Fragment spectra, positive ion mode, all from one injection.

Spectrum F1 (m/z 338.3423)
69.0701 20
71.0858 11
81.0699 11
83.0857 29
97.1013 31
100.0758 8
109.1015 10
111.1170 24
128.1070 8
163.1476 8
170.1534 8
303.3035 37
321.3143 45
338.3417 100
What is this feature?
C22H43NO, seen as [M+H]+: FA 22:1 amide. (fatty acid amide).

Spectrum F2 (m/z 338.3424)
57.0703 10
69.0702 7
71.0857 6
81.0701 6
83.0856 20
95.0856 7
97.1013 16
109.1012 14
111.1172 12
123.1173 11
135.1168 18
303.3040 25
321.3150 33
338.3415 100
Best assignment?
The precursor loses H3N (ammonia) to 321.3150. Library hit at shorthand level: FA 22:1 amide | C22H43NO | [M+H]+. Belongs to fatty acid amide.

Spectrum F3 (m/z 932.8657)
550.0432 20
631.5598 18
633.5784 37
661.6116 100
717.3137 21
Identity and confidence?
Ion formula probably C59H114NO6+.

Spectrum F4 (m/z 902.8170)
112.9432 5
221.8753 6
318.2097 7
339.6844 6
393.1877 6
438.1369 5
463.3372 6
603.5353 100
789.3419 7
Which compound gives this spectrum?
triacylglycerol; TG 54:3; C57H104O6; [M+NH4]+.

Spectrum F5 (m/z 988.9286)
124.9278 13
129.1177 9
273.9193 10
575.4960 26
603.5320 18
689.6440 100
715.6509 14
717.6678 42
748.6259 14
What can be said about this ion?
Lipid: TG 60:2 (C63H118O6, [M+NH4]+).

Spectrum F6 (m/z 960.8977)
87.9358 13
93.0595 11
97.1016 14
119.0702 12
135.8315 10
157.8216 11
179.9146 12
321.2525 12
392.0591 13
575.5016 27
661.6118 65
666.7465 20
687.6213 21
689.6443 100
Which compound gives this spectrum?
Level 3: TG 58:2 | C61H114O6 | [M+NH4]+.

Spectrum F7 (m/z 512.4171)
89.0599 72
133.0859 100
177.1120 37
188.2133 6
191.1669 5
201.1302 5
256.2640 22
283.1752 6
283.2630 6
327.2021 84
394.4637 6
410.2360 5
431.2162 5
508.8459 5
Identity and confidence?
Fragment formulas: 327.2021 C14H31O8+, 177.1120 C8H17O4+, 133.0859 C6H13O3+, 89.0599 C4H9O2+. The ion is C26H58NO8+. Class: Organooxygen compounds. Estimated probability 0.99.

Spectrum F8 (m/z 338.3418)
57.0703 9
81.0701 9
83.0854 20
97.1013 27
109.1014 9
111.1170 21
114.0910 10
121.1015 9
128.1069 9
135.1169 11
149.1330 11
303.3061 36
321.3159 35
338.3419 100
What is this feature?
Fragments: 321.3159 C22H41O+, 303.3061 C22H39+, 111.1170 C8H15+, 97.1013 C7H13+. Likely formula C22H43NO ([M+H]+, ion C22H44NO+). Class: Fatty Acyls. Estimated probability 0.95.

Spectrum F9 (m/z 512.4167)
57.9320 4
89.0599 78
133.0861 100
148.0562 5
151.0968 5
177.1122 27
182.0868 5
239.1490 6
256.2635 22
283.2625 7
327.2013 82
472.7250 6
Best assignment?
Assigned ions: 327.2013 C14H31O8+, 133.0861 C6H13O3+, 89.0599 C4H9O2+. The ion is C26H58NO8+. Class: Organooxygen compounds. Estimated probability 0.99.

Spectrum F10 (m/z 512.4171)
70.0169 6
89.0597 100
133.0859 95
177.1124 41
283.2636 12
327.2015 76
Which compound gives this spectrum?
Likely formula C26H54O8 ([M+NH4]+, ion C26H58NO8+). Class: Organooxygen compounds. Estimated probability 0.96.
Candidates for C26H54O8 [M+NH4]+, with the chance of each: 0.30 Dodecylheptaglycol, CCCCCCCCCCCCOCCOCCOCCOCCOCCOCCOCCO; 0.05 CCCCCCCCCCC(C)OCCOCCOCCOCCOCCOCCOCCO (in silico); 0.65 not listed

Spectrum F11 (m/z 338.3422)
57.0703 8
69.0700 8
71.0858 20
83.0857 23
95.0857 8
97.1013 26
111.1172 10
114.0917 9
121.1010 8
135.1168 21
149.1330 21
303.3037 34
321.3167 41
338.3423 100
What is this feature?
Fragment formulas: 321.3167 C22H41O+, 303.3037 C22H39+, 149.1330 C11H17+, 135.1168 C10H15+, 97.1013 C7H13+, 83.0857 C6H11+. Likely formula C22H43NO ([M+H]+, ion C22H44NO+). Class: Fatty Acyls. Estimated probability 0.95.

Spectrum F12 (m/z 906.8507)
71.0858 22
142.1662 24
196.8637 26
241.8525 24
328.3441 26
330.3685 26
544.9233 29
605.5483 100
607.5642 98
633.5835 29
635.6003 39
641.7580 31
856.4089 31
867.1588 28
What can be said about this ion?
Level 3: TG 54:1 | C57H108O6 | [M+NH4]+.

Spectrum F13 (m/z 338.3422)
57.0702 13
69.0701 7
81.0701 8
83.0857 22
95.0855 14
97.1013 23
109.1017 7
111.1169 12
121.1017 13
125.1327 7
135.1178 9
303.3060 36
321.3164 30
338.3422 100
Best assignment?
Neutral losses: H3N (ammonia) to 321.3164. [M+H]+ of FA 22:1 amide, C22H43NO; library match, given at the level the spectrum supports. Class: fatty acid amide.

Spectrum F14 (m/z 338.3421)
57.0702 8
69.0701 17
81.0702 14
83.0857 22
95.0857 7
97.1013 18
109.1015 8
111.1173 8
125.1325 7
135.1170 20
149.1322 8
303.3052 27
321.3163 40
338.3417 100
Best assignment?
Likely formula C22H43NO ([M+H]+, ion C22H44NO+). Class: Fatty Acyls. Estimated probability 0.97.

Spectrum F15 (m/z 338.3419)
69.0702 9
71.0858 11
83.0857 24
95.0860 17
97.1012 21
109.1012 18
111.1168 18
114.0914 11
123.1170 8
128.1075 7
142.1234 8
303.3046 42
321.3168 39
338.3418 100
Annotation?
Peaks explained: 321.3168 C22H41O+, 303.3046 C22H39+, 97.1012 C7H13+, 83.0857 C6H11+. Likely formula C22H43NO ([M+H]+, ion C22H44NO+). Class: Fatty Acyls. Estimated probability 0.95.

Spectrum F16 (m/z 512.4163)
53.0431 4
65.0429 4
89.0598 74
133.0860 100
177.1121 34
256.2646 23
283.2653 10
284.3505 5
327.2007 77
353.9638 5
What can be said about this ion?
Main product ions: 327.2007 C14H31O8+, 256.2646 C16H34NO+, 177.1121 C8H17O4+, 133.0860 C6H13O3+, 89.0598 C4H9O2+. The ion is C26H58NO8+. Class: Organooxygen compounds. Estimated probability 0.99.

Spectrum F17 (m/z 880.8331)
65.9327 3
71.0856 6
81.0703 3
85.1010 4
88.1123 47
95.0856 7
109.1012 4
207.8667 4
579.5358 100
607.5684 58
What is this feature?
The ion is C55H110NO6+. Class: Glycerolipids. Estimated probability 1.00.

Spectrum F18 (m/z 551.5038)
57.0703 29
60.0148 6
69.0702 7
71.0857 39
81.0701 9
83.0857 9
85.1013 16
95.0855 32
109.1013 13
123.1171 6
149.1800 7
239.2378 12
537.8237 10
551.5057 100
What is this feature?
Main product ions: 95.0855 C7H11+, 71.0857 C5H11+. The ion is C35H67O4+. Class: Glycerolipids. Estimated probability 1.00.

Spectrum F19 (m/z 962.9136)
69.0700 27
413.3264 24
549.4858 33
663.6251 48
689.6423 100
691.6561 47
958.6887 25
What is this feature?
triacylglycerol; TG 58:1; C61H116O6; [M+NH4]+.

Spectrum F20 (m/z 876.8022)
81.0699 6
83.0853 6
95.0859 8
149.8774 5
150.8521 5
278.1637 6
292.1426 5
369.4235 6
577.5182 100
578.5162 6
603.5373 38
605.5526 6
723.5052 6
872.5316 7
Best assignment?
Fragment formulas: 603.5373 C39H71O4+, 577.5182 C37H69O4+. triacylglycerol; TG 52:2; C55H102O6; [M+NH4]+.

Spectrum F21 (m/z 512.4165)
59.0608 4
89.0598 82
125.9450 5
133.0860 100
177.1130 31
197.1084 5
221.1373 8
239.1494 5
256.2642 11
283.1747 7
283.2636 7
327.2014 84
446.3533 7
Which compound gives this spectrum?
Likely formula C26H54O8 ([M+NH4]+, ion C26H58NO8+). Class: Organooxygen compounds. Estimated probability 0.94.
Candidates for C26H54O8 [M+NH4]+, with the chance of each: 0.30 Dodecylheptaglycol, CCCCCCCCCCCCOCCOCCOCCOCCOCCOCCOCCO; 0.05 CCCCCCCCCCC(C)OCCOCCOCCOCCOCCOCCOCCO (in silico); 0.65 not listed

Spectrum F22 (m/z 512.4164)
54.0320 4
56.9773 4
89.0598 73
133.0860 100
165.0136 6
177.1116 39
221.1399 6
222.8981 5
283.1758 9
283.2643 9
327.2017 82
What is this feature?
Main product ions: 327.2017 C14H31O8+, 283.1758 C12H27O7+, 177.1116 C8H17O4+, 133.0860 C6H13O3+, 89.0598 C4H9O2+. Likely formula C26H54O8 ([M+NH4]+, ion C26H58NO8+). Class: Organooxygen compounds. Estimated probability 0.95.
Candidates for C26H54O8 [M+NH4]+, with the chance of each: 0.30 Dodecylheptaglycol, CCCCCCCCCCCCOCCOCCOCCOCCOCCOCCOCCO; 0.05 CCCCCCCCCCC(C)OCCOCCOCCOCCOCCOCCOCCO (in silico); 0.65 not listed

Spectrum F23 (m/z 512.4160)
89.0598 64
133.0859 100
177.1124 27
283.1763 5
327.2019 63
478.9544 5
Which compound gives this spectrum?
Likely formula C26H54O8 ([M+NH4]+, ion C26H58NO8+). Class: Organooxygen compounds. Estimated probability 0.96.
Candidates for C26H54O8 [M+NH4]+, with the chance of each: 0.30 Dodecylheptaglycol, CCCCCCCCCCCCOCCOCCOCCOCCOCCOCCOCCO; 0.05 CCCCCCCCCCC(C)OCCOCCOCCOCCOCCOCCOCCO (in silico); 0.65 not listed

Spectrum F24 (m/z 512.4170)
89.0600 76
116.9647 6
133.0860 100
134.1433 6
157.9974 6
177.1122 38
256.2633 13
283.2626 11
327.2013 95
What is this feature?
Likely formula C26H54O8 ([M+NH4]+, ion C26H58NO8+). Class: Organooxygen compounds. Estimated probability 0.95.
Candidates for C26H54O8 [M+NH4]+, with the chance of each: 0.30 Dodecylheptaglycol, CCCCCCCCCCCCOCCOCCOCCOCCOCCOCCOCCO; 0.05 CCCCCCCCCCC(C)OCCOCCOCCOCCOCCOCCOCCO (in silico); 0.65 not listed

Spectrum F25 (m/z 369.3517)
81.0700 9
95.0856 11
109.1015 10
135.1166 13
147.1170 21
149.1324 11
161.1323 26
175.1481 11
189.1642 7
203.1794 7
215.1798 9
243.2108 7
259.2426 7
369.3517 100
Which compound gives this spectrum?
The ion is C27H45+. Class: Steroids and steroid derivatives. Estimated probability 1.00.

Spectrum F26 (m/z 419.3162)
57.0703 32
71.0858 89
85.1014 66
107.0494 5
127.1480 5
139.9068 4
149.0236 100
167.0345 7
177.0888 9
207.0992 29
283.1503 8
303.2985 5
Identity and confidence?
Level 4: C26H43O4+.

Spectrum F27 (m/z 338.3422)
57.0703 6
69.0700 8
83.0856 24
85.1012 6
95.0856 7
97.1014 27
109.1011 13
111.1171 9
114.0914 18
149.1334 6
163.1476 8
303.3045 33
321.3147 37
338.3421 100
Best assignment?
Peaks explained: 321.3147 C22H41O+, 303.3045 C22H39+, 114.0914 C6H12NO+, 109.1011 C8H13+, 97.1014 C7H13+, 83.0856 C6H11+. Likely formula C22H43NO ([M+H]+, ion C22H44NO+). Class: Fatty Acyls. Estimated probability 0.96.

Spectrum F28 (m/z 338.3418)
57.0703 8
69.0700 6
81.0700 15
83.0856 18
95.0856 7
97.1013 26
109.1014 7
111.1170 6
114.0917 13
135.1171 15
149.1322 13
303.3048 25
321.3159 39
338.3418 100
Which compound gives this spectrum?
Peaks explained: 321.3159 C22H41O+, 97.1013 C7H13+. Likely formula C22H43NO ([M+H]+, ion C22H44NO+). Class: Fatty Acyls. Estimated probability 0.97.

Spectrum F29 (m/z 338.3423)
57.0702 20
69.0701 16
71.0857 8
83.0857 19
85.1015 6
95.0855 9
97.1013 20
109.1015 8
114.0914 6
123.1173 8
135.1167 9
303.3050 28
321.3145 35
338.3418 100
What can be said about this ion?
Fragment formulas: 321.3145 C22H41O+, 303.3050 C22H39+, 97.1013 C7H13+, 57.0702 C4H9+. Likely formula C22H43NO ([M+H]+, ion C22H44NO+). Class: Fatty Acyls. Estimated probability 0.96.

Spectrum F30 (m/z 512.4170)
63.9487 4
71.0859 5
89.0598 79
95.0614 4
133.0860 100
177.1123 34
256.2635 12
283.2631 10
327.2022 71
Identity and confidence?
Likely formula C26H54O8 ([M+NH4]+, ion C26H58NO8+). Class: Organooxygen compounds. Estimated probability 0.95.
Candidates for C26H54O8 [M+NH4]+, with the chance of each: 0.30 Dodecylheptaglycol, CCCCCCCCCCCCOCCOCCOCCOCCOCCOCCOCCO; 0.05 CCCCCCCCCCC(C)OCCOCCOCCOCCOCCOCCOCCO (in silico); 0.65 not listed

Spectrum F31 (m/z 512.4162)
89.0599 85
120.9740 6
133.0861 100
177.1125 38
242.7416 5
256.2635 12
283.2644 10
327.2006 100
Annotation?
Likely formula C26H54O8 ([M+NH4]+, ion C26H58NO8+). Class: Organooxygen compounds. Estimated probability 0.95.
Candidates for C26H54O8 [M+NH4]+, with the chance of each: 0.30 Dodecylheptaglycol, CCCCCCCCCCCCOCCOCCOCCOCCOCCOCCOCCO; 0.05 CCCCCCCCCCC(C)OCCOCCOCCOCCOCCOCCOCCO (in silico); 0.65 not listed

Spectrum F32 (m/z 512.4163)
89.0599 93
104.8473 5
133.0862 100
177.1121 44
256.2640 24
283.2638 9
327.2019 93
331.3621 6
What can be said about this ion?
Peaks explained: 133.0862 C6H13O3+, 89.0599 C4H9O2+. The ion is C26H58NO8+. Class: Organooxygen compounds. Estimated probability 0.99.

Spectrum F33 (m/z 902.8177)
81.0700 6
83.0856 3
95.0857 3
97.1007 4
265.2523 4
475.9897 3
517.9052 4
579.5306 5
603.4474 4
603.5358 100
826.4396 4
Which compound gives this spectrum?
triacylglycerol; TG 54:3; C57H104O6; [M+NH4]+.

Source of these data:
Sample origin: Homo sapiens
Mass spectrometer: Thermo Q Exactive Orbitrap
Run details: genotype: THEM6 knockout 1 (CRISPR); extract: butanol-methanol 1:1; material: prostate cancer cells; strain: 22Rv1; chromatography: Reversed phase; Acquity CSH C18 (100 x 2.1mm, 1.7um); condition: 22rv1_T6_KO1
Data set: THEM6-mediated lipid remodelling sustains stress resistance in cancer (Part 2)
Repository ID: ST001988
